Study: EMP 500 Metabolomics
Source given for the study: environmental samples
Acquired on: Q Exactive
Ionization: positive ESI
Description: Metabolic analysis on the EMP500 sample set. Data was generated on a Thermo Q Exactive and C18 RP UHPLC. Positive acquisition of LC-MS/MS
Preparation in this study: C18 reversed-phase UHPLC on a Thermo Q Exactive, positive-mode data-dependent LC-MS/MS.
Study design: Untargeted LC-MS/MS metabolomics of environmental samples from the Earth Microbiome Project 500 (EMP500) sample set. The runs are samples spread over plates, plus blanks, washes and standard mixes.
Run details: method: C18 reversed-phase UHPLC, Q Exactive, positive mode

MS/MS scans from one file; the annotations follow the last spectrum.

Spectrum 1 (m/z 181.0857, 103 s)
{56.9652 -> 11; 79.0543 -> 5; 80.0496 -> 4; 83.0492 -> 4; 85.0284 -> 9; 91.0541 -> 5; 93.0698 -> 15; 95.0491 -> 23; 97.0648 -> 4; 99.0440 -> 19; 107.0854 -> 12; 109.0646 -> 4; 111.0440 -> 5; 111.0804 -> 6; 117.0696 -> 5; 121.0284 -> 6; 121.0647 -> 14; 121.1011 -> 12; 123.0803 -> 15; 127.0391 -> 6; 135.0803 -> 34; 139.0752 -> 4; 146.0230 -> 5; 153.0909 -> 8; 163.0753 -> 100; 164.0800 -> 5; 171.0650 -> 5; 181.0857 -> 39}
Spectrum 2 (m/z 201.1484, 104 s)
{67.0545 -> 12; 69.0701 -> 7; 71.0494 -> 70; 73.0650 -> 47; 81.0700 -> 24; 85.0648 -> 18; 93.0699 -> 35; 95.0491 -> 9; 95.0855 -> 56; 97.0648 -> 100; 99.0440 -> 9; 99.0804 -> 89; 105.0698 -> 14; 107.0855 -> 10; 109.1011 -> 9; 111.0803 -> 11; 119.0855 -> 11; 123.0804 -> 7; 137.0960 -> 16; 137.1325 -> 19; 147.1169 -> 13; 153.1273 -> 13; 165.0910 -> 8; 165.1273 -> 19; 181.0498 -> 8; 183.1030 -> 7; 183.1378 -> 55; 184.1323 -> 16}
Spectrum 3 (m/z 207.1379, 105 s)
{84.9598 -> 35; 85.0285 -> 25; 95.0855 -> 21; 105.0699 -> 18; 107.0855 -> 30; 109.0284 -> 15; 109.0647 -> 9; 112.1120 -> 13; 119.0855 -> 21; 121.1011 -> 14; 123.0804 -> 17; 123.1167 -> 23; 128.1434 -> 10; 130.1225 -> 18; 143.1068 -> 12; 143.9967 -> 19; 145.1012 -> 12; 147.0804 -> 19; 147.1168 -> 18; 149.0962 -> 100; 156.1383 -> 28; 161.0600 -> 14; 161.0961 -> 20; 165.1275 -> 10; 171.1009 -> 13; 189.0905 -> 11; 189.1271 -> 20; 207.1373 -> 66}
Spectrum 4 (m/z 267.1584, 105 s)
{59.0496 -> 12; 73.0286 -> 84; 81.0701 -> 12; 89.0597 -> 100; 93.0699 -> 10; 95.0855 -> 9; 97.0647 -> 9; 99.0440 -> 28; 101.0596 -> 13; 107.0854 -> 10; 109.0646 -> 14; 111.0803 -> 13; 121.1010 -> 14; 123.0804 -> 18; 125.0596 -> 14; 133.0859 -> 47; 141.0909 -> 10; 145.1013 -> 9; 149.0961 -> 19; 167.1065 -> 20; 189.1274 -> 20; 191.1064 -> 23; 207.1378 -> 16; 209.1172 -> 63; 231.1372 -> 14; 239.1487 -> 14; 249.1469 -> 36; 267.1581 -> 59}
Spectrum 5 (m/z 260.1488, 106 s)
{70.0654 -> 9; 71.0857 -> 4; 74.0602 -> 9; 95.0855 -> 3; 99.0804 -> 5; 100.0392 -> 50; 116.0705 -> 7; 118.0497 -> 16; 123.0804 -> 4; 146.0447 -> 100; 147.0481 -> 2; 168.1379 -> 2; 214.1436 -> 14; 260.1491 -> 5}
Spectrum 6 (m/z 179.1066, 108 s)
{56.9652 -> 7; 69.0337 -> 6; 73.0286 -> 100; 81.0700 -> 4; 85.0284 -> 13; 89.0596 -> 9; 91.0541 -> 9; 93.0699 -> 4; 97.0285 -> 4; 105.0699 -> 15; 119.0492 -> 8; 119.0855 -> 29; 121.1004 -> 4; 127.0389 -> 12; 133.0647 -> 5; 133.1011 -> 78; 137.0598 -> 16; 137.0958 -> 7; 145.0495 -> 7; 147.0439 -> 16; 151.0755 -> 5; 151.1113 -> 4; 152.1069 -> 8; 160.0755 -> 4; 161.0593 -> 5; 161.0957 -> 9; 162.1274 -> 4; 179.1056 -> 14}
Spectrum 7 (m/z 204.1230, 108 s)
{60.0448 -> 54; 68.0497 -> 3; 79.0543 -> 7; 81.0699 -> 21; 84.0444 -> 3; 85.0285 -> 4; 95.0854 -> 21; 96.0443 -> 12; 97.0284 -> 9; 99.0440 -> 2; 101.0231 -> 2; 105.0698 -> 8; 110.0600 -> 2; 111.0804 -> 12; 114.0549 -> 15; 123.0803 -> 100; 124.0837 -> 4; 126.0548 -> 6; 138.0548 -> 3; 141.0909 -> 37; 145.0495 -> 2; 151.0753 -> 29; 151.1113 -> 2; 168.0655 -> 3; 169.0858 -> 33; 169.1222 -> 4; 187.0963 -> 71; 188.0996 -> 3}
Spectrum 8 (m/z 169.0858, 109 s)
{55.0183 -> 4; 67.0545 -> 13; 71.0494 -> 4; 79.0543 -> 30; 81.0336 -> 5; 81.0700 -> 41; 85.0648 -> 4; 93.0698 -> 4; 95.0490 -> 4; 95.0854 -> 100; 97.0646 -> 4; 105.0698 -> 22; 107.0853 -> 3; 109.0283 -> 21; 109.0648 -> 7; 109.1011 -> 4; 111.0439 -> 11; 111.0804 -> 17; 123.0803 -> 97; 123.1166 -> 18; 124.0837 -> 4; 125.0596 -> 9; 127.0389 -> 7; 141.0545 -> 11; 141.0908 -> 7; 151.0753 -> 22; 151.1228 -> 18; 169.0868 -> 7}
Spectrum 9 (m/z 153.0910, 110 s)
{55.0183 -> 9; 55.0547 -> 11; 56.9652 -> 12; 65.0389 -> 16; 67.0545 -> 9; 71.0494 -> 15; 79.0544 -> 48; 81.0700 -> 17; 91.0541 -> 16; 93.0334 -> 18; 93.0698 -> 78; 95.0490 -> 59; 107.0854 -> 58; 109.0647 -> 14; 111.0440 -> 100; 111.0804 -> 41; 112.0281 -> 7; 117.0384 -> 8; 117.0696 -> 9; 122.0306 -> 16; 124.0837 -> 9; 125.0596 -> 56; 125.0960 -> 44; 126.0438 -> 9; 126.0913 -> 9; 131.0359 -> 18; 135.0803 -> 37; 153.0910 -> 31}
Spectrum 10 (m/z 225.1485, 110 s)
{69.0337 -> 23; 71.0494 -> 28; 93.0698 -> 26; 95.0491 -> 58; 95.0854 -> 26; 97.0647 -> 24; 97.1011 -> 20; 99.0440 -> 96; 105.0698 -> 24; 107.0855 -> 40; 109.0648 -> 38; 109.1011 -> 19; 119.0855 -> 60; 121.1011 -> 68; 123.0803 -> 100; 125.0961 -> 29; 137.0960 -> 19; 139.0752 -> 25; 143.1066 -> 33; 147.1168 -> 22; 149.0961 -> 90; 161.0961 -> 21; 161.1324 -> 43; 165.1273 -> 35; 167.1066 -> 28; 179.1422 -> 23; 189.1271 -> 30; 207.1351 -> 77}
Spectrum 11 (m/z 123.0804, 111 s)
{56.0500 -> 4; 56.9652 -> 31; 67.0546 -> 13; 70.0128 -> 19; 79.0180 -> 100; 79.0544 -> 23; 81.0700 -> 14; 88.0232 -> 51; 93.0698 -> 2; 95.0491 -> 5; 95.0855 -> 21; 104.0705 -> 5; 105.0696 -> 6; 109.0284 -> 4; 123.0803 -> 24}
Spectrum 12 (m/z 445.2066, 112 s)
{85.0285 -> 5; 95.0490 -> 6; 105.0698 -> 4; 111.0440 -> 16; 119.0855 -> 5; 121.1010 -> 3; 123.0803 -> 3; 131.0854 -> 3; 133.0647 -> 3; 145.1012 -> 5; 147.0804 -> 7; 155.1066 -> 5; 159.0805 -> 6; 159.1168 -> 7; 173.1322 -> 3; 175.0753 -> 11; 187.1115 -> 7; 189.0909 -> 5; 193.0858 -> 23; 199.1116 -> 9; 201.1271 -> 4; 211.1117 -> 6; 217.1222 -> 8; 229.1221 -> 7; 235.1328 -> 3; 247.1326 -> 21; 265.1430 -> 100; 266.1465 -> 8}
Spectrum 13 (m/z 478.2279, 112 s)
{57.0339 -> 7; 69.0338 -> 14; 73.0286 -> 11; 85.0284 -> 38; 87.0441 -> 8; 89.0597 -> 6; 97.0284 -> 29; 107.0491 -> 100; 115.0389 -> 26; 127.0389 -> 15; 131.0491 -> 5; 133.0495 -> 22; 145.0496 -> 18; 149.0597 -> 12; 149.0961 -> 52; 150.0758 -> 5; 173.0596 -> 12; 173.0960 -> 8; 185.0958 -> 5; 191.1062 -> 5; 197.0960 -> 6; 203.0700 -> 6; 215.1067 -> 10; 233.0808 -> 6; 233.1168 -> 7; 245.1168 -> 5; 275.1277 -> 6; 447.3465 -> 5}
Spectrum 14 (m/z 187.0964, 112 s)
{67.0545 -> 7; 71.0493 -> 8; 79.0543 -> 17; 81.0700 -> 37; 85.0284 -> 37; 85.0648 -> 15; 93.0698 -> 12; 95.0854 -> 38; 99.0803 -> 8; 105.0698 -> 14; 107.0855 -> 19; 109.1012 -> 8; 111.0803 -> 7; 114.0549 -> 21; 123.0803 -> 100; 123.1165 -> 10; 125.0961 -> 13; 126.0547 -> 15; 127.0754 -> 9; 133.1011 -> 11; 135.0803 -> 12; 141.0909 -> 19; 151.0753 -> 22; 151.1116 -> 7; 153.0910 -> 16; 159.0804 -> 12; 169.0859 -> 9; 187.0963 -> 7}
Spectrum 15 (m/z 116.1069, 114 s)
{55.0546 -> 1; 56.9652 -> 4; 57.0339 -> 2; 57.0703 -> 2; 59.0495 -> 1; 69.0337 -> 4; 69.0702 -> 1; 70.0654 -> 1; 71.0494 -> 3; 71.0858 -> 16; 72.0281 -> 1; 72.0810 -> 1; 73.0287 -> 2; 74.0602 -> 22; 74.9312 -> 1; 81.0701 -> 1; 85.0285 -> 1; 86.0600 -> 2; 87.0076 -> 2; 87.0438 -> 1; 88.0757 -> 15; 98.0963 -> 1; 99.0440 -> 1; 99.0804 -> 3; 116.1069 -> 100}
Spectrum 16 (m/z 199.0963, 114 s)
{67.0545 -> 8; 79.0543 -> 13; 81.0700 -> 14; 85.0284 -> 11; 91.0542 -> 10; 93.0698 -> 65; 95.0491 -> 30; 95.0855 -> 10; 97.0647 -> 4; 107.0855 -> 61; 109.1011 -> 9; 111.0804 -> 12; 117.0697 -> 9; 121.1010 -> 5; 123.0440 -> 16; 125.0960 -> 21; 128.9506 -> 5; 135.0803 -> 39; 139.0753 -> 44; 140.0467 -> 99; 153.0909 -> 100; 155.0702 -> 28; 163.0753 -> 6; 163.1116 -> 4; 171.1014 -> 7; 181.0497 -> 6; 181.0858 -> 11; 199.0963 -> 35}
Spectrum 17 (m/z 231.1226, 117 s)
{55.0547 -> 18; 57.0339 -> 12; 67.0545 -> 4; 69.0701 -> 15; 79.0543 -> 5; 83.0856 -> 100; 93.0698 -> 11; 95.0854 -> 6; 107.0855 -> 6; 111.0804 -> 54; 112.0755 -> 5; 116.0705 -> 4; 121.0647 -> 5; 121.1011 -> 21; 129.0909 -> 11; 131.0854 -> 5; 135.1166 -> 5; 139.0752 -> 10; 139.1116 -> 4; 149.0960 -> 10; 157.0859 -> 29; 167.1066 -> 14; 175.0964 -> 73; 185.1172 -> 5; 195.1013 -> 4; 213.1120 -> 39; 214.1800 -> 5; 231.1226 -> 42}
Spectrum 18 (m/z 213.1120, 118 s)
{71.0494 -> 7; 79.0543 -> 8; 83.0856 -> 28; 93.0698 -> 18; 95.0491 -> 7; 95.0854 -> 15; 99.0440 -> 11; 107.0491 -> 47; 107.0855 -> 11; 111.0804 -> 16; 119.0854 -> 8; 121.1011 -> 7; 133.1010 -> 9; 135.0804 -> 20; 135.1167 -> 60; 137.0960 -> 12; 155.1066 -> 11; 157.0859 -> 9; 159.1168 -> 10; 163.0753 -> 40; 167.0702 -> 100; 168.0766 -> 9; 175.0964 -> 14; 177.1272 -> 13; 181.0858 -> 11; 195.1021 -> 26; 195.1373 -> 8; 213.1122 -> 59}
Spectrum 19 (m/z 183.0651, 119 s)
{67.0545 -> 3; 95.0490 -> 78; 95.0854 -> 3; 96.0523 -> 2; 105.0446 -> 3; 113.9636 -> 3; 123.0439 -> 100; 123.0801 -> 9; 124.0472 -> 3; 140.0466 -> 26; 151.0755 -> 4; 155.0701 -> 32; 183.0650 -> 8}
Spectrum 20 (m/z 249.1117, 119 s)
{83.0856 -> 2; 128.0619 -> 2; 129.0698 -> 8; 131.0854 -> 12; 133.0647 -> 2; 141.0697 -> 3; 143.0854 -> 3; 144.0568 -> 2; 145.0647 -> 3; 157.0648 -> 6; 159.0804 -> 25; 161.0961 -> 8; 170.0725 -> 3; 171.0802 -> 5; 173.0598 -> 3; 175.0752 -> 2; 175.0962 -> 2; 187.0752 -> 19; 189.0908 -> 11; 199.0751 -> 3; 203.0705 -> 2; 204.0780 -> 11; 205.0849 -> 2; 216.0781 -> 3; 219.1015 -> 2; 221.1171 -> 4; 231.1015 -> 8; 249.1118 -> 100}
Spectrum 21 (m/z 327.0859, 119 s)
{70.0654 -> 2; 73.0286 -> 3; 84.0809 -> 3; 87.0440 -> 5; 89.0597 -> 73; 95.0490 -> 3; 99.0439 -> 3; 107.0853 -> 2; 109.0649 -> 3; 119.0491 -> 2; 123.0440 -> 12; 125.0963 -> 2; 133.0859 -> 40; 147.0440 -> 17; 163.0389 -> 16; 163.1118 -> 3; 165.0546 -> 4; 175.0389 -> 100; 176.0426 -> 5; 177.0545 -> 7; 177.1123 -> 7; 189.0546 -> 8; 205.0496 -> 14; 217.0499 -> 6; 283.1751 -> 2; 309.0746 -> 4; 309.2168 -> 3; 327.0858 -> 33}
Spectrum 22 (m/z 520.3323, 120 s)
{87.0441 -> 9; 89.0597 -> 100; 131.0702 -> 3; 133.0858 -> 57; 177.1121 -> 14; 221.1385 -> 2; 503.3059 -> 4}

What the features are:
1 (181.0857): Ion formula C10H13O3+; adduct and structure open.
Fragment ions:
  79.0543 C6H7+
  83.0492 C5H7O+ (loss of C5H6O2)
  85.0284 C4H5O2+ (loss of C6H8O)
  91.0541 C7H7+ (loss of C3H6O3)
  93.0698 C7H9+ (loss of C3H4O3)
  95.0491 C6H7O+ (loss of C4H6O2)
  97.0648 C6H9O+ (loss of C4H4O2)
  99.0440 C5H7O2+ (loss of C5H6O)
  107.0854 C8H11+ (loss of C2H2O3)
  109.0646 C7H9O+ (loss of C3H4O2)
  111.0440 C6H7O2+ (loss of C4H6O)
  111.0804 C7H11O+ (loss of C3H2O2)
  117.0696 C9H9+ (loss of CH2O2 + H2O)
  121.0284 C7H5O2+ (loss of C3H8O)
  121.0647 C8H9O+ (loss of C2H4O2)
  123.0803 C8H11O+ (loss of C2H2O2)
  127.0391 C6H7O3+ (loss of C4H6)
  135.0803 C9H11O+ (loss of CH2O2)
  139.0752 C8H11O2+ (loss of C2H2O)
  153.0909 C9H13O2+ (loss of CO)
  163.0753 C10H11O2+ (loss of H2O)
  181.0857 precursor
2 (201.1484): Ion formula C11H21O3+; adduct and structure open.
Fragment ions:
  67.0545 C5H7+
  69.0701 C5H9+
  71.0494 C4H7O+
  73.0650 C4H9O+
  81.0700 C6H9+
  85.0648 C5H9O+
  93.0699 C7H9+
  95.0491 C6H7O+
  95.0855 C7H11+
  97.0648 C6H9O+
  99.0440 C5H7O2+
  99.0804 C6H11O+
  105.0698 C8H9+ (loss of C3H12O3)
  107.0855 C8H11+ (loss of C3H10O3)
  109.1011 C8H13+ (loss of C3H8O3)
  111.0803 C7H11O+ (loss of C4H10O2)
  119.0855 C9H11+ (loss of C2H10O3)
  123.0804 C8H11O+ (loss of C3H10O2)
  137.0960 C9H13O+ (loss of C2H8O2)
  137.1325 C10H17+ (loss of CH2O2 + H2O)
  147.1169 C11H15+ (loss of 3 H2O)
  153.1273 C10H17O+ (loss of CH4O2)
  165.1273 C11H17O+ (loss of 2 H2O)
  183.1378 C11H19O2+ (loss of H2O)
3 (207.1379): Ion formula C13H19O2+; adduct and structure open.
Fragment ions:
  85.0285 C4H5O2+
  95.0855 C7H11+
  105.0699 C8H9+
  107.0855 C8H11+
  109.0284 C6H5O2+ (loss of C7H14)
  109.0647 C7H9O+ (loss of C6H10O)
  119.0855 C9H11+ (loss of C4H8O2)
  121.1011 C9H13+ (loss of C4H6O2)
  123.0804 C8H11O+ (loss of C5H8O)
  123.1167 C9H15+ (loss of C4H4O2)
  143.1068 C8H15O2+ (loss of C5H4)
  145.1012 C11H13+ (loss of C2H6O2)
  147.0804 C10H11O+ (loss of C3H8O)
  147.1168 C11H15+ (loss of C2H4O2)
  149.0962 C10H13O+ (loss of C3H6O)
  161.0961 C11H13O+ (loss of C2H6O)
  165.1275 C11H17O+ (loss of C2H2O)
  189.1271 C13H17O+ (loss of H2O)
  207.1373 precursor
4 (267.1584): Ion formula probably C15H23O4+. (p = 0.81).
Fragment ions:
  59.0496 C3H7O+
  73.0286 C3H5O2+
  81.0701 C6H9+
  93.0699 C7H9+
  95.0855 C7H11+
  97.0647 C6H9O+
  99.0440 C5H7O2+
  101.0596 C5H9O2+
  107.0854 C8H11+
  109.0646 C7H9O+
  111.0803 C7H11O+
  121.1010 C9H13+
  123.0804 C8H11O+
  125.0596 C7H9O2+
  141.0909 C8H13O2+
  145.1013 C11H13+
  149.0961 C10H13O+
  167.1065 C10H15O2+
  189.1274 C13H17O+ (loss of C2H6O3)
  191.1064 C12H15O2+ (loss of C3H8O2)
  207.1378 C13H19O2+ (loss of C2H4O2)
  209.1172 C12H17O3+ (loss of C3H6O)
  231.1372 C15H19O2+ (loss of 2 H2O)
  267.1581 precursor
5 (260.1488): Likely formula C12H21NO5 ([M+H]+, ion C12H22NO5+). (p = 0.96).
Fragment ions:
  70.0654 C4H8N+
  71.0857 C5H11+
  74.0602 C3H8NO+
  99.0804 C6H11O+
  100.0392 C4H6NO2+
  116.0705 C5H10NO2+
  118.0497 C4H8NO3+
  146.0447 C5H8NO4+
  214.1436 C11H20NO3+ (loss of CH2O2)
  260.1491 precursor
Chance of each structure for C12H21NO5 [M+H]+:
  CCCCCC(=O)CC(NC(C)C(=O)O)C(=O)O (in silico): 0.20
  not listed: 0.80
6 (179.1066): Ion formula C11H15O2+; adduct and structure open.
Fragment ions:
  69.0337 C4H5O+
  73.0286 C3H5O2+
  81.0700 C6H9+ (loss of C5H6O2)
  85.0284 C4H5O2+ (loss of C7H10)
  91.0541 C7H7+ (loss of C4H8O2)
  93.0699 C7H9+ (loss of C4H6O2)
  97.0285 C5H5O2+ (loss of C6H10)
  105.0699 C8H9+ (loss of C3H6O2)
  119.0492 C8H7O+ (loss of C3H8O)
  119.0855 C9H11+ (loss of C2H4O2)
  121.1004 C9H13+ (loss of C2H2O2)
  133.0647 C9H9O+ (loss of C2H6O)
  133.1011 C10H13+ (loss of CH2O2)
  137.0598 C8H9O2+ (loss of C3H6)
  137.0958 C9H13O+ (loss of C2H2O)
  151.0755 C9H11O2+ (loss of C2H4)
  151.1113 C10H15O+ (loss of CO)
  161.0957 C11H13O+ (loss of H2O)
  179.1056 precursor
7 (204.1230): Ion formula C9H18NO4+; adduct and structure open. (p = 1.00).
Fragment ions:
  79.0543 C6H7+
  81.0699 C6H9+
  85.0285 C4H5O2+
  95.0854 C7H11+
  97.0284 C5H5O2+
  105.0698 C8H9+ (loss of CH9NO4)
  111.0804 C7H11O+ (loss of C2H7NO3)
  123.0803 C8H11O+ (loss of CH7NO3)
  141.0909 C8H13O2+ (loss of CH5NO2)
  151.0753 C9H11O2+ (loss of 2 H2O + NH3)
  169.0858 C9H13O3+ (loss of H2O + NH3)
  187.0963 C9H15O4+ (loss of NH3)
8 (169.0858): Ion formula C9H13O3+; adduct and structure open.
Fragment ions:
  67.0545 C5H7+
  71.0494 C4H7O+ (loss of C5H6O2)
  79.0543 C6H7+ (loss of C3H6O3)
  81.0336 C5H5O+ (loss of C4H8O2)
  81.0700 C6H9+ (loss of C3H4O3)
  95.0854 C7H11+ (loss of C2H2O3)
  105.0698 C8H9+ (loss of CH2O2 + H2O)
  109.0283 C6H5O2+ (loss of C3H8O)
  109.0648 C7H9O+ (loss of C2H4O2)
  111.0439 C6H7O2+ (loss of C3H6O)
  111.0804 C7H11O+ (loss of C2H2O2)
  123.0803 C8H11O+ (loss of CH2O2)
  125.0596 C7H9O2+ (loss of C2H4O)
  127.0389 C6H7O3+ (loss of C3H6)
  141.0545 C7H9O3+ (loss of C2H4)
  141.0908 C8H13O2+ (loss of CO)
  151.0753 C9H11O2+ (loss of H2O)
  169.0868 precursor
9 (153.0910): Ion formula C9H13O2+; adduct and structure open. (p = 1.00) Possibly an in-source product of 14.
Fragment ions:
  55.0183 C3H3O+ (loss of C6H10O)
  55.0547 C4H7+ (loss of C5H6O2)
  65.0389 C5H5+ (loss of C4H8O2)
  67.0545 C5H7+ (loss of C4H6O2)
  71.0494 C4H7O+ (loss of C5H6O)
  79.0544 C6H7+ (loss of C3H6O2)
  81.0700 C6H9+ (loss of C3H4O2)
  91.0541 C7H7+ (loss of C2H6O2)
  93.0334 C6H5O+ (loss of C3H8O)
  93.0698 C7H9+ (loss of C2H4O2)
  95.0490 C6H7O+ (loss of C3H6O)
  107.0854 C8H11+ (loss of CH2O2)
  109.0647 C7H9O+ (loss of C2H4O)
  111.0440 C6H7O2+ (loss of C3H6)
  111.0804 C7H11O+ (loss of C2H2O)
  117.0696 C9H9+ (loss of 2 H2O)
  125.0596 C7H9O2+ (loss of C2H4)
  125.0960 C8H13O+ (loss of CO)
  135.0803 C9H11O+ (loss of H2O)
  153.0910 precursor
10 (225.1485): Likely formula C13H20O3 ([M+H]+, ion C13H21O3+).
Fragment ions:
  69.0337 C4H5O+
  71.0494 C4H7O+
  93.0698 C7H9+
  95.0491 C6H7O+
  95.0854 C7H11+
  97.0647 C6H9O+
  97.1011 C7H13+
  99.0440 C5H7O2+
  105.0698 C8H9+
  107.0855 C8H11+
  109.0648 C7H9O+
  109.1011 C8H13+
  119.0855 C9H11+
  121.1011 C9H13+
  123.0803 C8H11O+
  125.0961 C8H13O+
  137.0960 C9H13O+ (loss of C4H8O2)
  139.0752 C8H11O2+ (loss of C5H10O)
  143.1066 C8H15O2+ (loss of C5H6O)
  147.1168 C11H15+ (loss of C2H6O3)
  149.0961 C10H13O+ (loss of C3H8O2)
  161.0961 C11H13O+ (loss of C2H8O2)
  161.1324 C12H17+ (loss of CH2O2 + H2O)
  165.1273 C11H17O+ (loss of C2H4O2)
  167.1066 C10H15O2+ (loss of C3H6O)
  179.1422 C12H19O+ (loss of CH2O2)
  189.1271 C13H17O+ (loss of 2 H2O)
11 (123.0804): Likely formula C8H10O ([M+H]+, ion C8H11O+). (p = 0.97).
Fragment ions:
  67.0546 C5H7+ (loss of C3H4O)
  79.0180 C5H3O+ (loss of C3H8)
  79.0544 C6H7+ (loss of C2H4O)
  81.0700 C6H9+ (loss of C2H2O)
  95.0491 C6H7O+ (loss of C2H4)
  95.0855 C7H11+ (loss of CO)
  105.0696 C8H9+ (loss of H2O)
  123.0803 precursor
12 (445.2066): [M+H]+ of C21H32O10; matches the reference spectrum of CC(C=CC1(O)C2(C)COC1(C)CC(OC1OC(CO)C(O)C(O)C1O)C2)=CC(=O)O. A positional isomer or stereoisomer could give the same spectrum.
Fragment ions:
  85.0285 C4H5O2+
  95.0490 C6H7O+
  105.0698 C8H9+
  111.0440 C6H7O2+
  119.0855 C9H11+
  121.1010 C9H13+
  123.0803 C8H11O+
  131.0854 C10H11+
  133.0647 C9H9O+
  145.1012 C11H13+
  147.0804 C10H11O+
  159.0805 C11H11O+
  159.1168 C12H15+
  173.1322 C13H17+
  175.0753 C11H11O2+
  187.1115 C13H15O+
  189.0909 C12H13O2+
  193.0858 C11H13O3+
  199.1116 C14H15O+
  201.1271 C14H17O+
  211.1117 C15H15O+
  217.1222 C14H17O2+
  229.1221 C15H17O2+
  247.1326 C15H19O3+
  265.1430 C15H21O4+
13 (478.2279): CC(CCc1ccc(O)cc1)OC1OC(COC2OCC(O)(CO)C2O)C(O)C(O)C1O or a close isomer (C21H32O11, [M+NH4]+). Likely class: Fatty Acyls. (p = 0.94).
Fragment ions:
  57.0339 C3H5O+
  69.0338 C4H5O+
  73.0286 C3H5O2+
  85.0284 C4H5O2+
  87.0441 C4H7O2+
  89.0597 C4H9O2+
  97.0284 C5H5O2+
  107.0491 C7H7O+
  115.0389 C5H7O3+
  127.0389 C6H7O3+
  131.0491 C9H7O+
  133.0495 C5H9O4+
  145.0496 C6H9O4+
  149.0597 C9H9O2+
  149.0961 C10H13O+
  150.0758 C5H12NO4+
  173.0596 C11H9O2+
  173.0960 C12H13O+
  185.0958 C13H13O+
  191.1062 C12H15O2+
  197.0960 C14H13O+
  203.0700 C12H11O3+
  215.1067 C14H15O2+
  233.0808 C13H13O4+
  233.1168 C14H17O3+
  245.1168 C15H17O3+
Chance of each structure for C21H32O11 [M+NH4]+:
  CC(CCc1ccc(O)cc1)OC1OC(COC2OC(CO)C(O)C2O)C(O)C(O)C1O: 0.20
  CC(CCc1ccc(O)cc1)OC1OC(COC2OCC(O)(CO)C2O)C(O)C(O)C1O: 0.08
  CC(CCc1ccc(O)cc1)OC1OC(COC2OCC(O)C(O)C2O)C(O)C(O)C1O: 0.07
  not listed: 0.65
14 (187.0964): Ion formula C9H15O4+; adduct and structure open.
Fragment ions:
  67.0545 C5H7+
  71.0493 C4H7O+
  79.0543 C6H7+
  81.0700 C6H9+
  85.0284 C4H5O2+
  85.0648 C5H9O+
  93.0698 C7H9+ (loss of C2H6O4)
  95.0854 C7H11+ (loss of C2H4O4)
  99.0803 C6H11O+ (loss of C3H4O3)
  105.0698 C8H9+ (loss of CH6O4)
  107.0855 C8H11+ (loss of CH4O4)
  109.1012 C8H13+ (loss of CH2O4)
  111.0803 C7H11O+ (loss of C2H4O3)
  123.0803 C8H11O+ (loss of CH2O2 + H2O)
  125.0961 C8H13O+ (loss of CH2O3)
  127.0754 C7H11O2+ (loss of C2H4O2)
  141.0909 C8H13O2+ (loss of CH2O2)
  151.0753 C9H11O2+ (loss of 2 H2O)
  169.0859 C9H13O3+ (loss of H2O)
  187.0963 precursor
15 (116.1069): Ion formula C6H14NO+; adduct and structure open. Likely class: Fatty Acyls.
Fragment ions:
  57.0339 C3H5O+ (loss of C3H9N)
  57.0703 C4H9+ (loss of C2H5NO)
  69.0702 C5H9+ (loss of CH5NO)
  70.0654 C4H8N+ (loss of C2H6O)
  71.0494 C4H7O+ (loss of C2H7N)
  71.0858 C5H11+ (loss of CH3NO)
  74.0602 C3H8NO+ (loss of C3H6)
  86.0600 C4H8NO+ (loss of C2H6)
  88.0757 C4H10NO+ (loss of C2H4)
  98.0963 C6H12N+ (loss of H2O)
  99.0804 C6H11O+ (loss of NH3)
  116.1069 precursor
16 (199.0963): Ion formula C10H15O4+; adduct and structure open.
Fragment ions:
  67.0545 C5H7+
  79.0543 C6H7+
  81.0700 C6H9+
  85.0284 C4H5O2+
  91.0542 C7H7+
  93.0698 C7H9+
  95.0491 C6H7O+
  95.0855 C7H11+
  97.0647 C6H9O+
  107.0855 C8H11+ (loss of C2H4O4)
  109.1011 C8H13+ (loss of C2H2O4)
  111.0804 C7H11O+ (loss of C3H4O3)
  117.0697 C9H9+ (loss of CH6O4)
  121.1010 C9H13+ (loss of CH2O4)
  123.0440 C7H7O2+ (loss of C3H8O2)
  125.0960 C8H13O+ (loss of C2H2O3)
  135.0803 C9H11O+ (loss of CH2O2 + H2O)
  139.0753 C8H11O2+ (loss of C2H4O2)
  140.0467 C7H8O3+•
  153.0909 C9H13O2+ (loss of CH2O2)
  155.0702 C8H11O3+ (loss of C2H4O)
  163.0753 C10H11O2+ (loss of 2 H2O)
  171.1014 C9H15O3+ (loss of CO)
  181.0858 C10H13O3+ (loss of H2O)
  199.0963 precursor
17 (231.1226): Likely formula C11H18O5 ([M+H]+, ion C11H19O5+). (p = 0.89).
Fragment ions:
  55.0547 C4H7+
  57.0339 C3H5O+
  67.0545 C5H7+
  69.0701 C5H9+
  79.0543 C6H7+
  83.0856 C6H11+
  93.0698 C7H9+
  95.0854 C7H11+
  107.0855 C8H11+
  111.0804 C7H11O+
  121.0647 C8H9O+
  121.1011 C9H13+
  129.0909 C7H13O2+
  131.0854 C10H11+
  135.1166 C10H15+ (loss of CH4O5)
  139.0752 C8H11O2+ (loss of C3H8O3)
  149.0960 C10H13O+ (loss of CH6O4)
  157.0859 C8H13O3+ (loss of C3H6O2)
  167.1066 C10H15O2+ (loss of CH2O2 + H2O)
  175.0964 C8H15O4+ (loss of C3H4O)
  185.1172 C10H17O3+ (loss of CH2O2)
  195.1013 C11H15O3+ (loss of 2 H2O)
  213.1120 C11H17O4+ (loss of H2O)
  231.1226 precursor
Chance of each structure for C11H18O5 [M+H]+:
  8-(oxiran-2-ylmethoxy)-8-oxooctanoic acid, O=C(O)CCCCCCC(=O)OCC1CO1: 0.28
  not listed: 0.72
18 (213.1120): Ion formula C11H17O4+; adduct and structure open.
Fragment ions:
  71.0494 C4H7O+
  79.0543 C6H7+
  83.0856 C6H11+
  93.0698 C7H9+
  95.0491 C6H7O+
  95.0854 C7H11+
  99.0440 C5H7O2+
  107.0491 C7H7O+
  107.0855 C8H11+
  111.0804 C7H11O+
  119.0854 C9H11+ (loss of C2H6O4)
  121.1011 C9H13+ (loss of C2H4O4)
  133.1010 C10H13+ (loss of CH4O4)
  135.0804 C9H11O+ (loss of C2H6O3)
  135.1167 C10H15+ (loss of CH2O4)
  137.0960 C9H13O+ (loss of C2H4O3)
  155.1066 C9H15O2+ (loss of C2H2O2)
  157.0859 C8H13O3+ (loss of C3H4O)
  163.0753 C10H11O2+ (loss of CH6O2)
  167.0702 C9H11O3+ (loss of C2H6O)
  175.0964 C8H15O4+ (loss of C3H2)
  181.0858 C10H13O3+ (loss of CH4O)
  195.1021 C11H15O3+ (loss of H2O)
  213.1122 precursor
19 (183.0651): Putatively Syringaldehyde (C9H10O4, [M+H]+): COc1cc(C=O)cc(OC)c1O Regioisomers cannot be ruled out by MS2.
Fragment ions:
  67.0545 C5H7+
  95.0490 C6H7O+ (loss of C3H4O3)
  123.0439 C7H7O2+ (loss of C2H4O2)
  140.0466 C7H8O3+•
  155.0701 C8H11O3+ (loss of CO)
  183.0650 precursor
20 (249.1117): Ion formula C14H17O4+; adduct and structure open. (p = 1.00).
Fragment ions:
  83.0856 C6H11+
  129.0698 C10H9+
  131.0854 C10H11+
  133.0647 C9H9O+
  141.0697 C11H9+
  143.0854 C11H11+
  145.0647 C10H9O+
  157.0648 C11H9O+ (loss of C3H8O3)
  159.0804 C11H11O+ (loss of C3H6O3)
  161.0961 C11H13O+ (loss of C3H4O3)
  170.0725 C12H10O+•
  171.0802 C12H11O+ (loss of C2H6O3)
  173.0598 C11H9O2+ (loss of C3H8O2)
  175.0752 C11H11O2+ (loss of C3H6O2)
  187.0752 C12H11O2+ (loss of C2H6O2)
  189.0908 C12H13O2+ (loss of C2H4O2)
  199.0751 C13H11O2+ (loss of CH6O2)
  203.0705 C12H11O3+ (loss of C2H6O)
  204.0780 C12H12O3+•
  205.0849 C12H13O3+ (loss of C2H4O)
  216.0781 C13H12O3+•
  219.1015 C13H15O3+ (loss of CH2O)
  221.1171 C13H17O3+ (loss of CO)
  231.1015 C14H15O3+ (loss of H2O)
  249.1118 precursor
21 (327.0859): Ion formula C18H15O6+; adduct and structure open.
Fragment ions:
  87.0440 C4H7O2+
  123.0440 C7H7O2+
  147.0440 C9H7O2+
  163.0389 C9H7O3+
  165.0546 C9H9O3+
  175.0389 C10H7O3+
  177.0545 C10H9O3+
  189.0546 C11H9O3+
  205.0496 C11H9O4+
  217.0499 C12H9O4+
  309.0746 C18H13O5+ (loss of H2O)
  327.0858 precursor
22 (520.3323): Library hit: undecaethylene glycol; C22H46O12; [M+NH4]+; OCCOCCOCCOCCOCCOCCOCCOCCOCCOCCOCCO.
Fragment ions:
  87.0441 C4H7O2+
  89.0597 C4H9O2+
  131.0702 C6H11O3+
  133.0858 C6H13O3+
  177.1121 C8H17O4+
  221.1385 C10H21O5+
  503.3059 C22H47O12+ (loss of NH3)
